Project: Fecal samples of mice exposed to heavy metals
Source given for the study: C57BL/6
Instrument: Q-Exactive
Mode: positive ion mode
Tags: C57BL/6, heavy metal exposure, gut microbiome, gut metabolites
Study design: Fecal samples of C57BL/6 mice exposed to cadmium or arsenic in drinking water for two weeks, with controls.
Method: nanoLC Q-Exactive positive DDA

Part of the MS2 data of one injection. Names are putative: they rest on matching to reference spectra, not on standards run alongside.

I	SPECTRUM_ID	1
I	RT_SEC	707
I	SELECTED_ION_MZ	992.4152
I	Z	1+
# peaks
70.0660 412 "C4H8N+"
136.0760 999 "C8H10NO+"
159.0920 353 "C10H11N2+"
188.0710 481 "C11H10NO2+"
270.1244 255 "C15H16N3O2+"
314.1505 609 "C17H20N3O3+"
342.1453 592
451.1986 709
477.2144 420
479.1938 629
505.2093 783
552.2469 250
562.2309 320
580.2416 278
Interpretation: Level 3: C50H57N9O13 | [M+H]+ | Legumenin or isomer | CC(C)C1NC(=O)C2NC(=O)C(Cc3ccc(O)cc3)NC(=O)C3CCCN3C(=O)C3CC(Oc4ccc(cc4)CC(NC1=O)C(=O)NC(C(C)O)C(=O)NC(C(=O)O)Cc1cn2c2ccccc12)C(=O)N3

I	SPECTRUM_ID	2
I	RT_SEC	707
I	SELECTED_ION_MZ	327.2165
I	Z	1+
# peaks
81.0706 702 "C6H9+"
93.0705 495 "C7H9+"
95.0862 550 "C7H11+"
97.0654 497 "C6H9O+"
98.9848 674
107.0860 599 "C8H11+"
109.0653 474 "C7H9O+"
109.1016 410 "C8H13+"
121.1016 524 "C9H13+"
123.0809 682 "C8H11O+"
145.1015 413 "C11H13+"
149.0964 415 "C10H13O+"
273.1855 999 "C18H25O2+ loss of 3 H2O"
291.1959 764 "C18H27O3+ loss of 2 H2O"
Interpretation: Composition C18H31O5+; not identified further. Estimated probability 1.00.

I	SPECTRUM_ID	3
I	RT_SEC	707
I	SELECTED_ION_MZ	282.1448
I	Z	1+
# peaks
86.0971 99 "C5H12N+"
95.0862 21
96.0450 27
123.0556 40 "C6H7N2O+"
123.0808 23
125.0711 33
151.0504 842 "C7H7N2O2+"
169.0611 139 "C7H9N2O3+"
234.1494 24
236.1396 999 "C12H18N3O2+ loss of CH2O2"
237.1433 22
264.1333 50
264.1605 68
282.1454 610 "precursor"
Interpretation: C13H20N3O4+; most likely C13H19N3O4 as [M+H]+. No structure assigned. Likely class: Carboxylic acids and derivatives. Estimated probability 0.97.
Structure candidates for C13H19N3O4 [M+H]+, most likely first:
  CCC(C)C(NC(=O)c1cc(N)cc(N)c1O)C(=O)O (in silico) 12%
  none of these 88%

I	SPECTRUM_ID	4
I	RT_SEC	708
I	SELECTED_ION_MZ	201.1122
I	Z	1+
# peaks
67.0551 70 "C5H7+"
81.0706 92 "C6H9+"
91.0548 45 "C7H7+"
93.0705 62 "C7H9+"
95.0862 186 "C7H11+"
109.1017 547 "C8H13+ loss of C2H4O4"
119.0860 364 "C9H11+ loss of CH6O4"
125.0602 80
137.0964 999 "C9H13O+ loss of CH2O2 + H2O"
147.0807 84 "C10H11O+ loss of 3 H2O"
155.1070 249 "C9H15O2+ loss of CH2O2"
165.0914 268 "C10H13O2+ loss of 2 H2O"
183.1021 90 "C10H15O3+ loss of H2O"
201.1124 70 "precursor"
Interpretation: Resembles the [M+H]+ spectrum of Azelaic acid (O=C(O)CCCCCCCC(=O)O, m/z 189.1121); the precursor differs by +C. Ion C10H17O4+, neutral C10H16O4. Treat the relationship as a lead only.

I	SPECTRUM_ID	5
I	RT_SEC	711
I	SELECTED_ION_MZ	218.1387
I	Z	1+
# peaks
67.0551 29
81.0706 38
93.0705 25
95.0861 98 "C7H11+"
109.1016 379 "C8H13+"
111.0445 27
119.0859 46 "C9H11+ loss of CH9NO4"
121.1016 52 "C9H13+ loss of CH7NO4"
125.0601 85 "C7H9O2+ loss of C3H11NO2"
137.0963 999 "C9H13O+ loss of CH7NO3"
155.1069 553 "C9H15O2+ loss of CH5NO2"
165.0913 829 "C10H13O2+ loss of 2 H2O + NH3"
183.1020 232 "C10H15O3+ loss of H2O + NH3"
201.1124 133 "C10H17O4+ loss of NH3"
Interpretation: Composition C10H20NO4+; not identified further. Estimated probability 1.00.

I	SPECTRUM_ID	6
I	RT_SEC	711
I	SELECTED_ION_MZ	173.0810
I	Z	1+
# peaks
57.0343 326 "C3H5O+"
67.0550 31
69.0342 253 "C4H5O+"
71.0862 996 "C5H11+"
75.0447 37
81.0705 25
87.0446 205 "C4H7O2+ loss of C4H6O2"
89.0602 93 "C4H9O2+ loss of C4H4O2"
99.0808 999 "C6H11O+ loss of C2H2O3"
109.1015 521
117.0912 489 "C6H13O2+ loss of C2O2"
137.0963 20
Interpretation: Composition C8H13O4+; not identified further. Estimated probability 0.99.

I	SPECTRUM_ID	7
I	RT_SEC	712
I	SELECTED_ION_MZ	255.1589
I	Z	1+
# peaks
81.0706 550 "C6H9+"
93.0705 414 "C7H9+"
95.0861 482 "C7H11+"
121.0652 524 "C8H9O+"
123.0808 821 "C8H11O+"
135.0807 382 "C9H11O+"
159.1171 557 "C12H15+ loss of C2H8O4"
173.1328 761 "C13H17+ loss of CH6O4"
179.1068 504 "C11H15O2+ loss of C3H8O2"
191.1434 583 "C13H19O+ loss of CH2O2 + H2O"
195.1020 405 "C11H15O3+ loss of C3H8O"
201.1277 630 "C14H17O+ loss of 3 H2O"
219.1382 999 "C14H19O2+ loss of 2 H2O"
237.1486 429 "C14H21O3+ loss of H2O"
Interpretation: C14H23O4+; most likely C14H22O4 as [M+H]+. No structure assigned. Estimated probability 0.77.

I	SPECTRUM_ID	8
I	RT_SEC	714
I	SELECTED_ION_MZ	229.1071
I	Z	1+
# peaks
81.0706 203 "C6H9+"
83.0498 49 "C5H7O+"
95.0861 46 "C7H11+"
99.0810 47 "C6H11O+"
109.0652 999 "C7H9O+"
111.0445 115 "C6H7O2+"
123.0808 226 "C8H11O+"
127.0757 51 "C7H11O2+"
133.1014 53 "C10H13+ loss of CH4O5"
141.0912 50 "C8H13O2+ loss of C3H4O3"
147.1171 84
165.1277 43
169.0862 356 "C9H13O3+ loss of C2H4O2"
193.1227 63
Interpretation: C11H17O5+; most likely C11H16O5 as [M+H]+. No structure assigned. Estimated probability 0.94.

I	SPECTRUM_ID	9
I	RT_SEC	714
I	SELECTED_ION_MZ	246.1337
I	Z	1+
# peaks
81.0706 109 "C6H9+"
83.0499 46 "C5H7O+"
86.0971 50
109.0653 966 "C7H9O+"
111.0446 147 "C6H7O2+"
123.0809 179 "C8H11O+"
127.0758 51 "C7H11O2+"
132.1024 36
141.0915 46 "C8H13O2+"
151.0758 43 "C9H11O2+ loss of C2H9NO3"
169.0863 999 "C9H13O3+ loss of C2H7NO2"
187.0973 64 "C9H15O4+ loss of C2H5NO"
193.1230 65
211.1331 40
Interpretation: C11H20NO5+; most likely C11H16O5 as [M+NH4]+. No structure assigned. Estimated probability 0.97.

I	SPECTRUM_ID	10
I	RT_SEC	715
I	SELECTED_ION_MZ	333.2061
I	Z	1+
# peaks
95.0861 272 "C7H11+"
107.0860 99 "C8H11+"
121.1015 87 "C9H13+"
145.1015 113 "C11H13+"
147.1171 88 "C11H15+"
159.1172 101 "C12H15+"
173.1329 169 "C13H17+"
213.1642 95 "C16H21+"
219.1384 106 "C14H19O2+"
241.1953 916 "C18H25+ loss of C2H4O4"
251.1801 94 "C19H23+ loss of CH6O4"
269.1905 357 "C19H25O+ loss of CH2O2 + H2O"
287.2011 999 "C19H27O2+ loss of CH2O2"
297.2220 132
Interpretation: Composition C20H29O4+; not identified further. Estimated probability 1.00.

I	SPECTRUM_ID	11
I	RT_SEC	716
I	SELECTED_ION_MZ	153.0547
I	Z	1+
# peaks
79.0550 113 "C6H7+ loss of C2H2O3"
83.0499 250 "C5H7O+ loss of C3H2O2"
93.0706 238
95.0499 165 "C6H7O+ loss of C2H2O2"
95.0861 88
97.0655 92 "C6H9O+ loss of C2O2"
107.0861 193
109.1018 79
111.0446 319 "C6H7O2+ loss of C2H2O"
111.0810 208
125.0603 134 "C7H9O2+ loss of CO"
135.0807 153
135.1172 90
153.0549 999 "precursor"
Interpretation: Composition C8H9O3+; not identified further. Estimated probability 1.00.

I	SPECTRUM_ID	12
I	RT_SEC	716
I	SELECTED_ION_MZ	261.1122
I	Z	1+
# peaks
85.0655 170 "C5H9O+"
113.0601 999 "C6H9O2+"
135.0444 217 "C8H7O2+"
166.0780 244 "C13H10+•"
173.0600 185 "C11H9O2+ loss of C4H8O2"
175.0394 505 "C10H7O3+ loss of C5H10O"
177.0550 213 "C10H9O3+ loss of C5H8O"
181.1015 402 "C14H13+ loss of CH4O4"
199.1122 473 "C14H15O+ loss of CH2O3"
205.0500 249 "C11H9O4+ loss of C4H8"
215.1068 531 "C14H15O2+ loss of CH2O2"
225.0915 314 "C15H13O2+ loss of 2 H2O"
243.1018 852 "C15H15O3+ loss of H2O"
261.1124 456 "precursor"
Interpretation: Composition C15H17O4+; not identified further. Estimated probability 1.00.

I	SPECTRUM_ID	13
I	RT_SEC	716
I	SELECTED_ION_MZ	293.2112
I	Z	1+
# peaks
67.0551 372 "C5H7+"
81.0707 400 "C6H9+"
93.0705 501 "C7H9+"
95.0862 999 "C7H11+"
107.0860 301 "C8H11+"
109.1017 575 "C8H13+"
111.0810 332 "C7H11O+"
119.0860 396 "C9H11+"
121.1017 295 "C9H13+"
133.1015 316 "C10H13+"
137.0964 420 "C9H13O+"
151.1121 877 "C10H15O+"
177.0552 569
275.2012 507 "C18H27O2+ loss of H2O"
Interpretation: Composition C18H29O3+; not identified further. Likely class: Fatty Acyls. Estimated probability 1.00.

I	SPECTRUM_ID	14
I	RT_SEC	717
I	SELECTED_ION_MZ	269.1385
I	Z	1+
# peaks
81.0706 789 "C6H9+"
95.0861 999 "C7H11+"
97.0654 509 "C6H9O+"
107.0860 495 "C8H11+"
109.1016 887 "C8H13+"
121.1015 776 "C9H13+"
123.0809 663 "C8H11O+"
135.1171 549 "C10H15+"
163.1120 552 "C11H15O+"
165.0913 569 "C10H13O2+"
187.1485 488
205.1227 503 "C13H17O2+ loss of CH2O2 + H2O"
233.1539 946
251.1644 510
Interpretation: Composition C14H21O5+; not identified further. Estimated probability 0.99.

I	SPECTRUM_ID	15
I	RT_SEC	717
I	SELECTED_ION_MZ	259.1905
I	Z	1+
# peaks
67.0551 316 "C5H7+"
81.0706 649 "C6H9+"
93.0705 370 "C7H9+"
95.0862 999 "C7H11+"
107.0860 430 "C8H11+"
109.1017 532 "C8H13+"
111.0810 231 "C7H11O+"
121.1016 988 "C9H13+"
135.1171 378 "C10H15+"
177.1642 842 "C13H21+ loss of CH6O4"
187.1487 820 "C14H19+ loss of H8O4"
195.1385 305 "C12H19O2+ loss of C2H8O2"
205.1592 431 "C14H21O+ loss of 3 H2O"
223.1696 345 "C14H23O2+ loss of 2 H2O"
Interpretation: C14H27O4+; most likely C14H26O4 as [M+H]+. No structure assigned. Estimated probability 0.88.

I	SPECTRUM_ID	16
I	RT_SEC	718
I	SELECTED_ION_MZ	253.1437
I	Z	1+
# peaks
81.0706 364 "C6H9+"
95.0861 457 "C7H11+"
107.0496 999 "C7H7O+"
107.0859 380 "C8H11+"
123.0809 429 "C8H11O+"
147.1171 688 "C11H15+"
165.1277 714 "C11H17O+ loss of C3H4O3"
175.1121 402 "C12H15O+ loss of C2H6O3"
189.1277 475 "C13H17O+ loss of CH2O2 + H2O"
207.1380 344 "C13H19O2+ loss of CH2O2"
217.1228 745 "C14H17O2+ loss of 2 H2O"
235.1333 577 "C14H19O3+ loss of H2O"
235.1697 363
253.1422 343 "precursor"
Interpretation: Composition C14H21O4+; not identified further. Estimated probability 1.00.

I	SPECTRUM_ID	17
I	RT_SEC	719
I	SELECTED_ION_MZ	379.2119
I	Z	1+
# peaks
81.0706 906 "C6H9+"
95.0498 580 "C6H7O+"
95.0862 798 "C7H11+"
109.1017 708 "C8H13+"
123.0445 885 "C7H7O2+"
123.1172 500 "C9H15+"
127.0758 613 "C7H11O2+"
137.1328 421 "C10H17+"
221.1537 464 "C14H21O2+"
239.1645 999 "C14H23O3+"
307.2639 434
325.1806 544 "C21H25O3+ loss of 3 H2O"
343.1913 698 "C21H27O4+ loss of 2 H2O"
361.2019 665 "C21H29O5+ loss of H2O"
Interpretation: Formula C21H30O6 ([M+H]+), rings plus double bonds: 7. No structure assigned.

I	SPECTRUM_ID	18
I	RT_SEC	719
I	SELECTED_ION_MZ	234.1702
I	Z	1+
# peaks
59.0501 94 "C3H7O+"
81.0707 75 "C6H9+"
86.0972 77
95.0862 127 "C7H11+"
99.0810 999 "C6H11O+"
101.0603 417 "C5H9O2+"
105.0704 122 "C8H9+"
107.0497 166 "C7H7O+"
107.0860 65 "C8H11+"
123.0809 83 "C8H11O+"
131.0495 180
147.1169 62
188.1077 145
217.1062 75
Interpretation: C11H24NO4+; most likely C11H20O4 as [M+NH4]+. No structure assigned. Estimated probability 0.91.

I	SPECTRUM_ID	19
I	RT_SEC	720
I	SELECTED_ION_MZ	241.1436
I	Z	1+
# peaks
81.0706 133 "C6H9+"
95.0862 275 "C7H11+"
105.0704 140 "C8H9+"
107.0861 152 "C8H11+"
119.0859 864 "C9H11+"
121.1016 182 "C9H13+"
123.0809 270 "C8H11O+"
159.1171 999 "C12H15+ loss of CH6O4"
161.1328 190 "C12H17+ loss of CH4O4"
167.0706 249 "C9H11O3+ loss of C4H10O"
177.1278 293 "C12H17O+ loss of CH2O2 + H2O"
181.0864 171 "C10H13O3+ loss of C3H8O"
205.1229 337 "C13H17O2+ loss of 2 H2O"
223.1335 176 "C13H19O3+ loss of H2O"
Interpretation: C13H21O4+; most likely C13H20O4 as [M+H]+. No structure assigned. Estimated probability 0.89.

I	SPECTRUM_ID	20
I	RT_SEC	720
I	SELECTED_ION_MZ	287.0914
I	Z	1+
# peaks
86.0971 157
105.0340 832 "C7H5O+"
115.0547 74 "C9H7+"
128.1074 134
132.1022 44
147.0443 62 "C9H7O2+"
179.0860 83 "C14H11+"
207.0809 212 "C15H11O+ loss of CH4O4"
223.0757 355 "C15H11O2+ loss of CH2O2 + H2O"
225.0913 293 "C15H13O2+ loss of CH2O3"
241.0859 54 "C15H13O3+ loss of CH2O2"
251.0707 98 "C16H11O3+ loss of 2 H2O"
269.0812 999 "C16H13O4+ loss of H2O"
270.0847 42
Interpretation: Formula C16H14O5 ([M+H]+), rings plus double bonds: 10. No structure assigned.

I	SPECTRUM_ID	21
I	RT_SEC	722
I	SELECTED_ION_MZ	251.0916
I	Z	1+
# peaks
95.0862 124 "C7H11+"
109.1017 116
111.0446 118 "C6H7O2+"
133.1016 128 "C10H13+"
174.0680 259 "C11H10O2+•"
175.0759 139 "C11H11O2+ loss of C2H4O3"
187.0759 266 "C12H11O2+ loss of CH2O2 + H2O"
187.1487 167
189.0915 715 "C12H13O2+ loss of CH2O3"
205.1594 113
215.0707 300 "C13H11O3+ loss of 2 H2O"
233.0812 999 "C13H13O4+ loss of H2O"
233.1540 162
251.0894 218
Interpretation: C13H15O5+; most likely C13H14O5 as [M+H]+. No structure assigned. Estimated probability 0.97.

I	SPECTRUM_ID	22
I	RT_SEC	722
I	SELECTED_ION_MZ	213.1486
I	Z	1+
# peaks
67.0551 286 "C5H7+"
69.0708 206 "C5H9+"
81.0706 341 "C6H9+"
93.0705 386 "C7H9+"
95.0862 271 "C7H11+"
97.0654 254 "C6H9O+"
107.0861 419 "C8H11+"
121.1016 999 "C9H13+ loss of C3H8O3"
131.0860 305 "C10H11+ loss of C2H10O3"
135.1172 519 "C10H15+ loss of C2H6O3"
149.0965 487 "C10H13O+ loss of C2H8O2"
149.1328 305 "C11H17+ loss of CH2O2 + H2O"
167.1070 450 "C10H15O2+ loss of C2H6O"
195.1021 306
Interpretation: Composition C12H21O3+; not identified further. Estimated probability 1.00.

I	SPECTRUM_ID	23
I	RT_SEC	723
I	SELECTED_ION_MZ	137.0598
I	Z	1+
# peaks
67.0551 151 "C5H7+ loss of C3H2O2"
79.0550 62 "C6H7+ loss of C2H2O2"
81.0707 310 "C6H9+ loss of C2O2"
90.9484 50
91.0549 206 "C7H7+ loss of CH2O2"
93.0705 259 "C7H9+ loss of CO2"
94.0419 53 "C6H6O+•"
95.0499 74 "C6H7O+ loss of C2H2O"
95.0862 302
109.0653 146 "C7H9O+ loss of CO"
109.1017 131
119.0497 60 "C8H7O+ loss of H2O"
122.0367 134 "C7H6O2+•"
137.0600 999 "precursor"
Interpretation: Composition C8H9O2+; not identified further. Possibly formed in the source. Estimated probability 1.00.

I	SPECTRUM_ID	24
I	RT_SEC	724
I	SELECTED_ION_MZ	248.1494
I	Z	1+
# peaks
67.0551 88 "C5H7+"
69.0708 76 "C5H9+"
79.0550 85 "C6H7+"
81.0707 104 "C6H9+"
93.0706 136 "C7H9+"
107.0861 270 "C8H11+"
119.0860 99 "C9H11+"
121.1016 999 "C9H13+"
131.0860 279 "C10H11+"
139.1121 127 "C9H15O+"
149.0965 518 "C10H13O+ loss of CH9NO4"
167.1071 857 "C10H15O2+ loss of CH7NO3"
177.0916 106 "C11H13O2+ loss of H9NO3"
195.1022 280 "C11H15O3+ loss of 2 H2O + NH3"
Interpretation: C11H22NO5+; most likely C11H18O5 as [M+NH4]+. No structure assigned. Estimated probability 0.98.

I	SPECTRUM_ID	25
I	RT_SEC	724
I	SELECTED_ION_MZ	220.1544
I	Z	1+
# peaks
69.0707 94 "C5H9+"
81.0706 62 "C6H9+"
95.0862 41 "C7H11+"
97.0655 52 "C6H9O+"
97.1018 264 "C7H13+"
109.1018 54 "C8H13+"
111.1174 231 "C8H15+"
121.1016 71 "C9H13+ loss of CH9NO4"
139.1121 793 "C9H15O+ loss of CH7NO3"
157.1227 999 "C9H17O2+ loss of CH5NO2"
161.1329 34
185.1177 67 "C10H17O3+ loss of H2O + NH3"
192.0661 39
203.1280 148 "C10H19O4+ loss of NH3"
Interpretation: C10H22NO4+; most likely C10H18O4 as [M+NH4]+. No structure assigned. Estimated probability 0.99.

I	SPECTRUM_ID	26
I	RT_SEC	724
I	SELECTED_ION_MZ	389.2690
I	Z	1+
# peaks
81.0706 217 "C6H9+"
93.0705 150 "C7H9+"
95.0862 270 "C7H11+"
107.0860 165 "C8H11+"
109.1017 174 "C8H13+"
121.1016 290 "C9H13+"
133.1016 152 "C10H13+"
135.1172 147 "C10H15+"
147.1172 155 "C11H15+"
157.1016 162 "C12H13+"
159.1172 217 "C12H15+"
335.2384 283 "C24H31O+ loss of 3 H2O"
353.2482 999 "C24H33O2+ loss of 2 H2O"
371.2590 383 "C24H35O3+ loss of H2O"
Interpretation: Composition C24H37O4+; not identified further. Likely class: Steroids and steroid derivatives. Estimated probability 1.00.

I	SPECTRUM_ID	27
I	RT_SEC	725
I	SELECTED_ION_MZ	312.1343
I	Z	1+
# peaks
70.0659 76 "C4H8N+"
81.0705 38
95.0861 46 "C7H11+"
107.0859 39
121.1015 43 "C9H13+"
156.0810 290 "C11H10N+"
181.0494 78
188.0710 213 "C11H10NO2+"
266.1296 42 "C16H16N3O+ loss of CH2O2"
269.1289 51 "C16H17N2O2+ loss of HNCO"
275.2008 47
276.2046 41
295.1081 999 "C17H15N2O3+ loss of NH3"
312.1347 721 "precursor"
Interpretation: C17H18N3O3+; most likely C17H17N3O3 as [M+H]+. No structure assigned. Estimated probability 0.88.

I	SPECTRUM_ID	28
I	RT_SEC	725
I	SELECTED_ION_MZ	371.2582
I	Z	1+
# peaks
73.0476 273
81.0706 213 "C6H9+"
91.0583 304
95.0861 223 "C7H11+"
107.0860 168 "C8H11+"
109.1016 160 "C8H13+"
121.1016 170 "C9H13+"
157.1015 152 "C12H13+"
159.1171 164 "C12H15+"
211.1487 145 "C16H19+"
285.0103 299
335.2384 181 "C24H31O+ loss of 2 H2O"
353.2482 999 "C24H33O2+ loss of H2O"
371.2594 280 "precursor"
Interpretation: Composition C24H35O3+; not identified further. Likely class: Steroids and steroid derivatives. Estimated probability 1.00. Co-elutes with 26, which gives this ion as a fragment: possibly formed in the source.

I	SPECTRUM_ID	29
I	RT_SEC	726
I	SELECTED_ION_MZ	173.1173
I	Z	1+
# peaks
57.0345 106 "C3H5O+"
67.0551 547 "C5H7+"
71.0500 77 "C4H7O+"
71.0864 219
81.0706 175 "C6H9+ loss of C3H8O3"
95.0862 177 "C7H11+ loss of C2H6O3"
99.0810 483 "C6H11O+ loss of C3H6O2"
109.1017 999 "C8H13+ loss of CH2O2 + H2O"
113.0602 117 "C6H9O2+ loss of C3H8O"
117.0914 88 "C6H13O2+ loss of C3H4O"
127.1122 104 "C8H15O+ loss of CH2O2"
141.0549 155
155.1070 130 "C9H15O2+ loss of H2O"
173.1176 214 "precursor"
Interpretation: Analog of FA 9:2; mass difference +18.0106, +H2O. Ion formula C9H17O3+. Suggests water added: a hydrated form, or a less dehydrated ion of the same compound. The link is tentative.

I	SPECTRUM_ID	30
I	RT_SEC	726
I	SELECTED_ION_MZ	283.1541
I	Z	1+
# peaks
81.0706 219 "C6H9+"
89.0604 394 "C4H9O2+"
95.0862 228 "C7H11+"
107.0861 233 "C8H11+"
109.1017 275 "C8H13+"
113.0602 214 "C6H9O2+"
121.1017 224 "C9H13+"
123.0445 253 "C7H7O2+"
123.0808 268 "C8H11O+"
163.0757 324 "C10H11O2+"
201.1280 206 "C14H17O+ loss of CH6O4"
219.1384 389 "C14H19O2+ loss of CH2O2 + H2O"
237.1489 999 "C14H21O3+ loss of CH2O2"
247.1333 324 "C15H19O3+ loss of 2 H2O"
Interpretation: C15H23O5+; most likely C15H22O5 as [M+H]+. No structure assigned. Estimated probability 0.99.
Structure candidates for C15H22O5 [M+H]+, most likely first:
  CCC1C(=O)OC2OC3(C)CCC4CCCC1C42OO3 8%
  artemisinin, CC1CCC2C(C)C(=O)OC3OC4(C)CCC1C32OO4 6%
  CC1CCC2C(C)C(=O)OC3OC4CC1C32OC4(C)O 3%
  none of these 83%

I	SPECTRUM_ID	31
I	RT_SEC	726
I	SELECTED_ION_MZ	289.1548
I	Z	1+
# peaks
95.0861 79 "C7H11+"
97.0654 110 "C6H9O+"
109.1018 68 "C8H13+"
123.0808 71 "C8H11O+"
146.0604 208 "C9H8NO+"
155.1069 119 "C9H15O2+"
172.0397 69 "C10H6NO2+"
207.1389 56 "C13H19O2+ loss of C3H2N2O"
216.0662 110 "C12H10NO3+ loss of C4H11N"
228.1387 502 "C15H18NO+ loss of CH3NO2"
229.1339 915 "C14H17N2O+ loss of C2H4O2"
254.1181 78 "C16H16NO2+ loss of H2O + NH3"
271.0870 61
289.1553 999 "precursor"
Interpretation: C16H21N2O3+; most likely C16H20N2O3 as [M+H]+. No structure assigned. Estimated probability 0.80.

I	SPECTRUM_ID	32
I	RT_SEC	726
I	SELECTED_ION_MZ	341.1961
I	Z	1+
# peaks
93.0705 648 "C7H9+"
95.0861 532 "C7H11+"
109.1017 500 "C8H13+"
116.0710 445
121.1015 440 "C9H13+"
149.0965 610 "C10H13O+"
151.0757 889 "C9H11O2+"
151.1122 508 "C10H15O+"
167.0706 999 "C9H11O3+"
189.0915 679
225.1124 609 "C12H17O4+"
259.1695 473 "C17H23O2+ loss of CH6O4"
287.1649 852 "C18H23O3+ loss of 3 H2O"
305.1751 761 "C18H25O4+ loss of 2 H2O"
Interpretation: Composition C18H29O6+; not identified further. Estimated probability 0.99.

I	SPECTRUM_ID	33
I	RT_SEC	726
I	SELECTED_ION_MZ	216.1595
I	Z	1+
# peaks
62.0609 999 "C2H8NO+"
89.0605 123
109.1017 300 "C8H13+"
111.0446 370 "C6H7O2+"
121.1016 357 "C9H13+ loss of C2H9NO3"
123.0808 186 "C8H11O+ loss of C3H11NO2"
135.1172 137 "C10H15+ loss of CH7NO3"
155.0705 541
173.0813 718
181.1230 122 "C11H17O2+ loss of H2O + NH3"
198.1492 440 "C11H20NO2+ loss of H2O"
199.0968 130
199.1335 244 "C11H19O3+ loss of NH3"
216.1613 129 "precursor"
Interpretation: Composition C11H22NO3+; not identified further. Estimated probability 0.97.
